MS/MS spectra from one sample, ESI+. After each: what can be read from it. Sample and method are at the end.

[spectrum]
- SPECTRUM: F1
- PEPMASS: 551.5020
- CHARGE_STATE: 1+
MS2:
95.0852 / 316 (C7H11+)
97.1009 / 102 (C7H13+)
109.1010 / 226 (C8H13+)
111.1165 / 37 (C8H15+)
123.1167 / 132 (C9H15+)
125.1324 / 24 (C9H17+)
137.1323 / 68 (C10H17+)
139.1480 / 10
151.1480 / 35 (C11H19+)
165.1638 / 27 (C12H21+)
221.2264 / 42 (C16H29+)
239.2368 / 247 (C16H31O+)
439.2029 / 9
551.5029 / 1000 (C35H67O4+ precursor)
The ion is C35H67O4+. Likely class: Glycerolipids. RT = 47.5 min

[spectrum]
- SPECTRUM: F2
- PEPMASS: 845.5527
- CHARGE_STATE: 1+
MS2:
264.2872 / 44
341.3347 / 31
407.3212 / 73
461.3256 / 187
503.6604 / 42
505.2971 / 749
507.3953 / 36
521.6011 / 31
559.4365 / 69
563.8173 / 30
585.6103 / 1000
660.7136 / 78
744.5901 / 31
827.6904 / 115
Unknown. RT = 47.6 min

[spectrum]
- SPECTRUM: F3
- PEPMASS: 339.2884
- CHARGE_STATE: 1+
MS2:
93.0696 / 23 (C7H9+)
95.0852 / 117 (C7H11+)
97.1009 / 87 (C7H13+)
107.0854 / 32 (C8H11+)
109.1010 / 79 (C8H13+)
111.1167 / 42 (C8H15+)
121.1011 / 105 (C9H13+)
123.1167 / 32 (C9H15+)
135.1169 / 99 (C10H15+)
149.1325 / 57 (C11H17+)
163.1481 / 30 (C12H19+)
247.2422 / 42 (C18H31+)
265.2525 / 54 (C18H33O+)
339.2893 / 1000 (C21H39O3+ precursor)
The ion is C21H39O3+. RT = 47.6 min

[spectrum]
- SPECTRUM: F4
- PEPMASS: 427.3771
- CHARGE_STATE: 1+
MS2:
121.1011 / 115 (C9H13+)
139.1117 / 329 (C9H15O+)
149.0959 / 32
157.1221 / 29
167.1065 / 36
185.1172 / 1000 (C10H17O3+)
203.1278 / 377 (C10H19O4+)
Ion C26H51O4+, likely [M+H]+ of C26H50O4; structure open. Likely class: Fatty Acyls. RT = 47.8 min.
Possible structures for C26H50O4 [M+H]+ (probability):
- bis (2ethylhexyl) sebacate, CCCCC(CC)COC(=O)CCCCCCCCC(=O)OCC(CC)CCCC, p=22%
- Dioctyl sebacate, CCCCCCCCOC(=O)CCCCCCCCC(=O)OCCCCCCCC, p=9%
- something else, p=69%

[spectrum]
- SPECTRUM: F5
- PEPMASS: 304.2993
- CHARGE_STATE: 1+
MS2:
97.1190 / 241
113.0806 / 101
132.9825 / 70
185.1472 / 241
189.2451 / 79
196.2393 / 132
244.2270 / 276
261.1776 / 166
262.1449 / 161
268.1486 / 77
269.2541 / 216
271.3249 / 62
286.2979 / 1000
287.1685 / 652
Not annotated. RT = 48.0 min

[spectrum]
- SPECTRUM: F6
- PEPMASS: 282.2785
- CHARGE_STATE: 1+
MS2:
95.0852 / 75 (C7H11+)
97.1009 / 132 (C7H13+)
109.1010 / 70 (C8H13+)
111.1167 / 96 (C8H15+)
114.0912 / 106 (C6H12NO+)
121.1011 / 73 (C9H13+)
128.1069 / 83 (C7H14NO+)
135.1169 / 110 (C10H15+)
142.1226 / 65 (C8H16NO+)
149.1324 / 106 (C11H17+)
163.1481 / 75
247.2421 / 360 (C18H31+)
265.2525 / 323 (C18H33O+)
282.2791 / 1000 (C18H36NO+ precursor)
Lipid FA 18:1 amide (C18H35NO, [M+H]+), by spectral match. (fatty acid amide). RT = 48.4 min

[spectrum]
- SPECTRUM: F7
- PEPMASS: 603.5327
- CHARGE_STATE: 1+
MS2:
95.0852 / 451 (C7H11+)
97.1009 / 218 (C7H13+)
107.0853 / 79 (C8H11+)
109.1009 / 306 (C8H13+)
111.1166 / 114 (C8H15+)
121.1010 / 247 (C9H13+)
123.1167 / 126 (C9H15+)
135.1168 / 207 (C10H15+)
149.1323 / 145 (C11H17+)
151.1481 / 63 (C11H19+)
163.1477 / 60 (C12H19+)
247.2420 / 136 (C18H31+)
265.2524 / 363 (C18H33O+)
603.5349 / 1000 (C39H71O4+ precursor)
Ion C39H71O4+, likely [M+H-H2O]+ of C39H72O5; structure open. Likely class: Glycerolipids. RT = 48.8 min

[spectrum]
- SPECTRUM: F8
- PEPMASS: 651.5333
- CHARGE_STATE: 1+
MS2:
91.0538 / 364 (C7H7+)
93.0695 / 270 (C7H9+)
95.0852 / 477 (C7H11+)
105.0696 / 250 (C8H9+)
107.0853 / 163 (C8H11+)
109.1009 / 303 (C8H13+)
117.0696 / 269 (C9H9+)
119.0854 / 283 (C9H11+)
131.0854 / 366 (C10H11+)
133.1011 / 173 (C10H13+)
145.1011 / 270 (C11H13+)
159.1168 / 175 (C12H15+)
341.3044 / 155 (C21H41O3+)
651.5335 / 1000 (C43H71O4+ precursor)
Ion C43H71O4+, likely [M+H-H2O]+ of C43H72O5; structure open. Likely class: Glycerolipids. RT = 49.0 min

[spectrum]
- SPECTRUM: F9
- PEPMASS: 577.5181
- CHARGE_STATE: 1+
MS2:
95.0852 / 328 (C7H11+)
97.1008 / 168 (C7H13+)
107.0853 / 48 (C8H11+)
109.1009 / 230 (C8H13+)
111.1166 / 103 (C8H15+)
121.1010 / 164 (C9H13+)
123.1166 / 131 (C9H15+)
135.1168 / 174 (C10H15+)
137.1323 / 93 (C10H17+)
149.1324 / 72 (C11H17+)
237.2213 / 97 (C16H29O+)
239.2366 / 50 (C16H31O+)
265.2522 / 84 (C18H33O+)
577.5181 / 1000 (C37H69O4+ precursor)
The ion is C37H69O4+. Likely class: Glycerolipids. RT = 49.1 min

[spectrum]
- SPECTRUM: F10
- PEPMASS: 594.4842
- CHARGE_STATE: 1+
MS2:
104.1067 / 1000 (C5H14NO+)
124.9996 / 46 (C2H6O4P+)
184.0732 / 250 (C5H15NO4P+)
594.4854 / 448 (C32H69NO6P+ precursor)
The ion is C32H69NO6P+. Likely class: Glycerophospholipids. RT = 49.5 min

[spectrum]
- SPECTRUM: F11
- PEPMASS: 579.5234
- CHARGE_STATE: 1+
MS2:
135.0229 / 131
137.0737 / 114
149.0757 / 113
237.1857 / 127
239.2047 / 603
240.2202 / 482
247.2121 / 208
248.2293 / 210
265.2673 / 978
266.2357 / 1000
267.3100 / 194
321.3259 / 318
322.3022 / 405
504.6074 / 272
No confident match or formula. RT = 49.6 min

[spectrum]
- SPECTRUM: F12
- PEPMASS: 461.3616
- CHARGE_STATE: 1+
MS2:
149.0233 / 1000 (C8H5O3+)
167.0339 / 26
The ion is C29H49O4+. Likely class: Benzene and substituted derivatives. RT = 50.2 min

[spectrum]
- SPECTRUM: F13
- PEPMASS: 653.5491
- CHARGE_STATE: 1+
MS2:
91.0538 / 261 (C7H7+)
93.0695 / 213 (C7H9+)
95.0852 / 401 (C7H11+)
97.1009 / 134 (C7H13+)
105.0696 / 188 (C8H9+)
107.0853 / 135 (C8H11+)
109.1009 / 266 (C8H13+)
117.0697 / 208 (C9H9+)
119.0854 / 209 (C9H11+)
131.0854 / 302 (C10H11+)
133.1011 / 139 (C10H13+)
145.1011 / 194 (C11H13+)
159.1167 / 138 (C12H15+)
653.5496 / 1000 (C43H73O4+ precursor)
The ion is C43H73O4+. Likely class: Glycerolipids. RT = 50.4 min

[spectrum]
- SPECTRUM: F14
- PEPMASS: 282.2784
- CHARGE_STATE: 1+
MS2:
95.0853 / 78 (C7H11+)
97.1010 / 124 (C7H13+)
109.1011 / 70 (C8H13+)
111.1168 / 96 (C8H15+)
114.0913 / 102 (C6H12NO+)
121.1012 / 72 (C9H13+)
128.1071 / 92 (C7H14NO+)
135.1170 / 115 (C10H15+)
142.1227 / 59 (C8H16NO+)
149.1325 / 96 (C11H17+)
163.1482 / 67
247.2423 / 358 (C18H31+)
265.2527 / 300 (C18H33O+)
282.2794 / 1000 (C18H36NO+ precursor)
[M+H]+ of FA 18:1 amide, C18H35NO; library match, given at the level the spectrum supports. (fatty acid amide). RT = 50.5 min

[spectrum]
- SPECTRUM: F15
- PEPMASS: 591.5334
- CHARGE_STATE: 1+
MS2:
95.0852 / 311 (C7H11+)
97.1009 / 168 (C7H13+)
109.1010 / 240 (C8H13+)
111.1168 / 108 (C8H15+)
121.1011 / 140 (C9H13+)
123.1168 / 127 (C9H15+)
135.1169 / 134 (C10H15+)
137.1323 / 67 (C10H17+)
149.1324 / 84 (C11H17+)
247.2423 / 48 (C18H31+)
251.2372 / 54 (C17H31O+)
253.2525 / 64 (C17H33O+)
265.2523 / 121 (C18H33O+)
591.5345 / 1000 (C38H71O4+ precursor)
The ion is C38H71O4+. Likely class: Glycerolipids. RT = 50.8 min

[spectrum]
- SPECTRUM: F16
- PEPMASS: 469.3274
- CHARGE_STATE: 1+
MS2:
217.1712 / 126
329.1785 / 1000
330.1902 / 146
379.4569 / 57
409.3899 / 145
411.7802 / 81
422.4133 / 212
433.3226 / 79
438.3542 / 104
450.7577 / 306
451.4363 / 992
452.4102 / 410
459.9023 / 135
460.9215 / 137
Not annotated. RT = 51.1 min

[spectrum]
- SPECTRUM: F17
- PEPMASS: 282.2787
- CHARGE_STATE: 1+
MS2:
95.0852 / 90 (C7H11+)
97.1009 / 136 (C7H13+)
109.1010 / 73 (C8H13+)
111.1167 / 92 (C8H15+)
114.0912 / 108 (C6H12NO+)
121.1011 / 70 (C9H13+)
128.1070 / 89 (C7H14NO+)
135.1169 / 118 (C10H15+)
142.1226 / 65 (C8H16NO+)
149.1324 / 108 (C11H17+)
163.1481 / 77
247.2421 / 359 (C18H31+)
265.2524 / 313 (C18H33O+)
282.2791 / 1000 (C18H36NO+ precursor)
FA 18:1 amide, C18H35NO, [M+H]+ (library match). Double-bond position and branching are not determined. RT = 51.6 min

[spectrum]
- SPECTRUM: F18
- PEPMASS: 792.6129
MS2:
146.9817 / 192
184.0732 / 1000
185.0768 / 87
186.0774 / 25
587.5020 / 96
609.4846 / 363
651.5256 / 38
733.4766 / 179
Not annotated. RT = 51.8 min

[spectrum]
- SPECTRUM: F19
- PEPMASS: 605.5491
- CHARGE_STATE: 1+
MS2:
95.0852 / 338 (C7H11+)
97.1009 / 178 (C7H13+)
109.1010 / 252 (C8H13+)
111.1167 / 93 (C8H15+)
121.1010 / 86 (C9H13+)
123.1167 / 126 (C9H15+)
135.1168 / 95 (C10H15+)
137.1325 / 62 (C10H17+)
149.1323 / 59 (C11H17+)
151.1480 / 43 (C11H19+)
247.2419 / 59 (C18H31+)
265.2524 / 158 (C18H33O+)
267.2682 / 56 (C18H35O+)
605.5502 / 1000 (C39H73O4+ precursor)
Ion C39H73O4+, likely [M+H-H2O]+ of C39H74O5; structure open. Likely class: Glycerolipids. RT = 52.2 min

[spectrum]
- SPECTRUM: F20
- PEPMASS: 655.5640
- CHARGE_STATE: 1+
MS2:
91.0539 / 201 (C7H7+)
93.0695 / 143 (C7H9+)
95.0852 / 333 (C7H11+)
97.1008 / 126 (C7H13+)
105.0696 / 193 (C8H9+)
107.0854 / 101 (C8H11+)
109.1010 / 232 (C8H13+)
119.0854 / 245 (C9H11+)
123.1167 / 130 (C9H15+)
131.0854 / 104 (C10H11+)
133.1011 / 196 (C10H13+)
147.1167 / 113 (C11H15+)
203.1793 / 174 (C15H23+)
655.5658 / 1000 (C43H75O4+ precursor)
Ion C43H75O4+, likely [M+H-H2O]+ of C43H76O5; structure open. Likely class: Glycerolipids. RT = 52.4 min

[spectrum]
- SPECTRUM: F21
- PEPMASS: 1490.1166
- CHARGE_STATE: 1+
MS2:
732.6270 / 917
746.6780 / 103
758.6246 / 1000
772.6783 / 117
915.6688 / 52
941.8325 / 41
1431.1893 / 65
No confident match or formula. RT = 52.5 min

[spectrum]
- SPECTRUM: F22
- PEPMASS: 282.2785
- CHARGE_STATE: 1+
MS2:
95.0853 / 84 (C7H11+)
97.1010 / 143 (C7H13+)
109.1011 / 70 (C8H13+)
111.1168 / 98 (C8H15+)
114.0912 / 112 (C6H12NO+)
121.1011 / 75 (C9H13+)
128.1071 / 84 (C7H14NO+)
135.1169 / 113 (C10H15+)
142.1227 / 68 (C8H16NO+)
149.1326 / 109 (C11H17+)
163.1482 / 68
247.2422 / 373 (C18H31+)
265.2527 / 326 (C18H33O+)
282.2794 / 1000 (C18H36NO+ precursor)
[M+H]+ of FA 18:1 amide, C18H35NO; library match, given at the level the spectrum supports. The chain is known only by its carbons and double bonds. RT = 52.7 min

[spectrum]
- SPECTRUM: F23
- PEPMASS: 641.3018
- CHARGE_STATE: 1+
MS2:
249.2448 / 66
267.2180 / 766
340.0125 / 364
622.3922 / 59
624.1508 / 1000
No confident match or formula. RT = 52.9 min

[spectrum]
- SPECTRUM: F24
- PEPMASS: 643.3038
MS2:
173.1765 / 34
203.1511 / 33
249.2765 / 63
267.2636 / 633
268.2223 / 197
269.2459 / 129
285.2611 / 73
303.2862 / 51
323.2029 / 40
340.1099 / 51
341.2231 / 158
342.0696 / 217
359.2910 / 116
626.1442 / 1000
Unknown. RT = 53.1 min

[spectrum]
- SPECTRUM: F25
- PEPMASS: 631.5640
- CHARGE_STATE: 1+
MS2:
93.0695 / 51 (C7H9+)
95.0852 / 405 (C7H11+)
97.1009 / 129 (C7H13+)
107.0854 / 57 (C8H11+)
109.1010 / 276 (C8H13+)
111.1167 / 74 (C8H15+)
121.1011 / 125 (C9H13+)
123.1168 / 173 (C9H15+)
135.1169 / 93 (C10H15+)
137.1325 / 98 (C10H17+)
149.1325 / 48 (C11H17+)
267.2681 / 66 (C18H35O+)
291.2684 / 152 (C20H35O+)
631.5655 / 1000 (C41H75O4+ precursor)
Best ion formula, uncertain: C41H75O4+. RT = 53.1 min

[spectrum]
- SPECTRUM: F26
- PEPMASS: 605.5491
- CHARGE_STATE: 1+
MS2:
95.0852 / 328 (C7H11+)
97.1008 / 173 (C7H13+)
109.1009 / 252 (C8H13+)
111.1166 / 98 (C8H15+)
121.1010 / 112 (C9H13+)
123.1166 / 121 (C9H15+)
135.1167 / 119 (C10H15+)
137.1324 / 58 (C10H17+)
149.1323 / 72 (C11H17+)
151.1480 / 39 (C11H19+)
247.2420 / 73 (C18H31+)
265.2523 / 164 (C18H33O+)
267.2680 / 77 (C18H35O+)
605.5499 / 1000 (C39H73O4+ precursor)
The ion is C39H73O4+. Likely class: Glycerolipids. RT = 53.4 min

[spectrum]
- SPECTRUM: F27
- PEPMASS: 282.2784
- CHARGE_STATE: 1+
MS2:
95.0852 / 147 (C7H11+)
97.1009 / 251 (C7H13+)
109.1009 / 128 (C8H13+)
111.1167 / 171 (C8H15+)
114.0911 / 195 (C6H12NO+)
121.1010 / 141 (C9H13+)
128.1069 / 143 (C7H14NO+)
135.1168 / 195 (C10H15+)
142.1226 / 111 (C8H16NO+)
149.1324 / 186 (C11H17+)
163.1481 / 132
247.2420 / 477 (C18H31+)
265.2524 / 370 (C18H33O+)
282.2791 / 1000 (C18H36NO+ precursor)
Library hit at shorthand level: FA 18:1 amide | C18H35NO | [M+H]+. RT = 53.8 min

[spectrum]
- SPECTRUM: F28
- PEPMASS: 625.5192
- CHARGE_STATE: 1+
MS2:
91.0538 / 604 (C7H7+)
93.0695 / 479 (C7H9+)
95.0852 / 991 (C7H11+)
105.0696 / 476 (C8H9+)
107.0853 / 346 (C8H11+)
109.1009 / 646 (C8H13+)
117.0697 / 361 (C9H9+)
119.0854 / 627 (C9H11+)
121.1010 / 472 (C9H13+)
131.0854 / 460 (C10H11+)
133.1011 / 442 (C10H13+)
135.1167 / 330 (C10H15+)
339.2891 / 1000 (C21H39O3+)
625.5181 / 562 (C41H69O4+ precursor)
Ion C41H69O4+, likely [M+H-H2O]+ of C41H70O5; structure open. Likely class: Glycerolipids. RT = 53.9 min

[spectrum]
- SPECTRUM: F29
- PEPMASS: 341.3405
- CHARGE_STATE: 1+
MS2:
95.0851 / 368 (C7H11+)
97.1009 / 401 (C7H13+)
103.0751 / 752 (C5H11O2+)
109.1010 / 256 (C8H13+)
117.0908 / 318 (C6H13O2+)
121.1010 / 264 (C9H13+)
125.0960 / 249 (C8H13O+)
131.1067 / 195 (C7H15O2+)
135.1168 / 331 (C10H15+)
139.1116 / 250 (C9H15O+)
149.1322 / 291 (C11H17+)
153.1274 / 214 (C10H17O+)
163.1480 / 216 (C12H19+)
341.3392 / 1000 (C22H45O2+ precursor)
The ion is C22H45O2+. RT = 54.4 min

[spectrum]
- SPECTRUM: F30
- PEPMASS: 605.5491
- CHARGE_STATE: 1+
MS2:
93.0695 / 40 (C7H9+)
95.0852 / 323 (C7H11+)
97.1009 / 177 (C7H13+)
109.1009 / 242 (C8H13+)
111.1166 / 109 (C8H15+)
121.1010 / 142 (C9H13+)
123.1167 / 129 (C9H15+)
135.1167 / 152 (C10H15+)
137.1324 / 60 (C10H17+)
149.1323 / 82 (C11H17+)
247.2420 / 85 (C18H31+)
265.2522 / 188 (C18H33O+)
267.2681 / 74 (C18H35O+)
605.5498 / 1000 (C39H73O4+ precursor)
The ion is C39H73O4+. Likely class: Glycerolipids. RT = 54.4 min

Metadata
Species: Homo sapiens
Mass spectrometer: LTQ Orbitrap Velos
This injection: material: Calu-3 2B4 cells; treatment: MERS-CoV delta35 mutant infection; time: 7 hours; method: lipidomics, positive mode
Title: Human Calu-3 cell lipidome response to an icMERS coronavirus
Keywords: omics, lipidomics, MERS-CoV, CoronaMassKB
